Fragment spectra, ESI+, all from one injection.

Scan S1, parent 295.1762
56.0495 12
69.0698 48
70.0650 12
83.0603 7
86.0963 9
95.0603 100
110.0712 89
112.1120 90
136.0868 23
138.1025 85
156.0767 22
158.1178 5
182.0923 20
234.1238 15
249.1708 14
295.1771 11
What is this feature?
Likely formula C14H22N4O3 ([M+H]+, ion C14H23N4O3+). (p = 0.80). Eluted at 6.6 min. Collision energy 50.
Assigned peaks: m/z 56.0495 C3H6N+ | m/z 69.0698 C5H9+ | m/z 70.0650 C4H8N+ | m/z 83.0603 C4H7N2+ | m/z 86.0963 C5H12N+ | m/z 95.0603 C5H7N2+ | m/z 110.0712 C5H8N3+ | m/z 112.1120 C7H14N+ | m/z 136.0868 C7H10N3+ | m/z 138.1025 C7H12N3+ | m/z 156.0767 C6H10N3O2+ | m/z 158.1178 C8H16NO2+ | m/z 182.0923 C8H12N3O2+ | m/z 234.1238 C12H16N3O2+ | m/z 249.1708 C13H21N4O+ | m/z 295.1771 precursor

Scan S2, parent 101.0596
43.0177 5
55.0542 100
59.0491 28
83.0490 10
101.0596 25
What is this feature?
The ion is C5H9O2+. (p = 1.00). Eluted at 6.7 min. Collision energy 50.
Assigned peaks: m/z 43.0177 C2H3O+ | m/z 55.0542 C4H7+ | m/z 59.0491 C3H7O+ | m/z 83.0490 C5H7O+ | m/z 101.0596 precursor

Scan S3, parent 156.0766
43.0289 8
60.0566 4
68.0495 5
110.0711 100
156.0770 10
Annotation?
The ion is C6H10N3O2+. (p = 1.00). Eluted at 6.7 min. Collision energy 50.
Assigned peaks: m/z 68.0495 C4H6N+ | m/z 110.0711 C5H8N3+ | m/z 156.0770 precursor

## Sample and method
Sample origin: Escherichia coli
MS platform: Thermo Orbitrap Exploris 240
Sample: time: 4 h; strain: clinical isolate; dose: 4x MIC; material: culture supernatant
Project: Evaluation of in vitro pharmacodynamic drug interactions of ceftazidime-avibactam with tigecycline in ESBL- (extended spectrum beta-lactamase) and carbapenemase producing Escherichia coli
